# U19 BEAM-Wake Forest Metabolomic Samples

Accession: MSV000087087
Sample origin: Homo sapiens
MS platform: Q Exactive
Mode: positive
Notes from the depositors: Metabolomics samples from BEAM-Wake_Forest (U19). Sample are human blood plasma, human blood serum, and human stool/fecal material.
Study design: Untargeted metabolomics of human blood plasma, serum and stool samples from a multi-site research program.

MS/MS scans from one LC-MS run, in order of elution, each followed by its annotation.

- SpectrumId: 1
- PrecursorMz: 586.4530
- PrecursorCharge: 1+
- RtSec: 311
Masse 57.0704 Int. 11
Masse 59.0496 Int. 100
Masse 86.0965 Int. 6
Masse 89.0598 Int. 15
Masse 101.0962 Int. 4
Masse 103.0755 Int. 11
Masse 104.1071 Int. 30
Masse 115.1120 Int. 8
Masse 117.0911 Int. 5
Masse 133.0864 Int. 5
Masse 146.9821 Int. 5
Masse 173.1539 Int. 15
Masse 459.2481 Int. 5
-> Composition C29H64NO10+; not identified further. Likely class: Organooxygen compounds.
Peak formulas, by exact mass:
- 57.0704 = C4H9+
- 59.0496 = C3H7O+
- 89.0598 = C4H9O2+
- 101.0962 = C6H13O+
- 103.0755 = C5H11O2+
- 115.1120 = C7H15O+
- 117.0911 = C6H13O2+
- 133.0864 = C6H13O3+
- 173.1539 = C10H21O2+

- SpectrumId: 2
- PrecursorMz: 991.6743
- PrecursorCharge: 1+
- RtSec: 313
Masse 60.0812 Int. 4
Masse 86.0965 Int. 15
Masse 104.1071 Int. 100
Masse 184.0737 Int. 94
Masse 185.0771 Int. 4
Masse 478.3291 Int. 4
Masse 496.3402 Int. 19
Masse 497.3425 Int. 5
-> Composition C48H101N2O14P2+; not identified further.
Peak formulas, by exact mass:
- 60.0812 = C3H10N+
- 86.0965 = C5H12N+
- 104.1071 = C5H14NO+
- 184.0737 = C5H15NO4P+
- 478.3291 = C24H49NO6P+
- 496.3402 = C24H51NO7P+

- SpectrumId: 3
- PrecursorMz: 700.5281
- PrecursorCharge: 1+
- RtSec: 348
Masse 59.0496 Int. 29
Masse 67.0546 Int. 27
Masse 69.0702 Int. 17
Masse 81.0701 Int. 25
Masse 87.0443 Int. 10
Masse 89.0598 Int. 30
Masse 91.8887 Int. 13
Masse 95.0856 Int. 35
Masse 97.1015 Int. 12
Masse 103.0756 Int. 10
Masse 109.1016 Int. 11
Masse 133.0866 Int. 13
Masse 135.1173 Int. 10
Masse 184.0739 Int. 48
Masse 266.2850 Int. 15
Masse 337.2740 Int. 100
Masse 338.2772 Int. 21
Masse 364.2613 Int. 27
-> Composition C39H75NO7P+; not identified further.
Peak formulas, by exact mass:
- 59.0496 = C3H7O+
- 67.0546 = C5H7+
- 69.0702 = C5H9+
- 81.0701 = C6H9+
- 87.0443 = C4H7O2+
- 95.0856 = C7H11+
- 97.1015 = C7H13+
- 103.0756 = C5H11O2+
- 109.1016 = C8H13+
- 135.1173 = C10H15+
- 184.0739 = C5H15NO4P+
- 266.2850 = C18H36N+
- 337.2740 = C21H37O3+
- 364.2613 = C18H39NO4P+

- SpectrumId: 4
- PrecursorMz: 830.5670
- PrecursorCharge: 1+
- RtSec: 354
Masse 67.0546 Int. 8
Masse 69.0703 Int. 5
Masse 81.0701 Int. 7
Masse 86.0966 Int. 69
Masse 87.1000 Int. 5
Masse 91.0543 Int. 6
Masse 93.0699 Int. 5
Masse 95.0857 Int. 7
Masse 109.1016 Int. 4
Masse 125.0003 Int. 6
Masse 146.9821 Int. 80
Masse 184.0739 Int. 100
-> Composition C46H82NNaO8P+; not identified further.
Peak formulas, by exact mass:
- 67.0546 = C5H7+
- 69.0703 = C5H9+
- 81.0701 = C6H9+
- 86.0966 = C5H12N+
- 91.0543 = C7H7+
- 93.0699 = C7H9+
- 95.0857 = C7H11+
- 109.1016 = C8H13+
- 146.9821 = C2H5NaO4P+

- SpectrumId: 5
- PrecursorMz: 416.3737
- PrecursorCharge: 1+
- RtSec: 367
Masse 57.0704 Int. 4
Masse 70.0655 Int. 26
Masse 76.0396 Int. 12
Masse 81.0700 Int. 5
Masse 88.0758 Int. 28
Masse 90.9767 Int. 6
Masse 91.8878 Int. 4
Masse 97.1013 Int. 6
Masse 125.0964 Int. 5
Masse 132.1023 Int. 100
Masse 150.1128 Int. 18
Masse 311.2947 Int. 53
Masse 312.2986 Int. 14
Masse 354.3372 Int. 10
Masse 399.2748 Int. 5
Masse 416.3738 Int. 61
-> Likely formula C24H49NO4 ([M+H]+, ion C24H50NO4+). Likely class: Fatty Acyls.
Peak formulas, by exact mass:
- 57.0704 = C4H9+
- 70.0655 = C4H8N+
- 76.0396 = C2H6NO2+
- 81.0700 = C6H9+
- 88.0758 = C4H10NO+
- 97.1013 = C7H13+
- 125.0964 = C8H13O+
- 132.1023 = C6H14NO2+
- 150.1128 = C6H16NO3+
- 311.2947 = C20H39O2+
- 354.3372 = C22H44NO2+
- 416.3738 = C24H50NO4+ precursor
Possible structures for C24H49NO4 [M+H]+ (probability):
- 0.21 CCCCCCCCCCCCCCCCCC(=O)OCCN(CCO)CCO
- 0.79 not listed
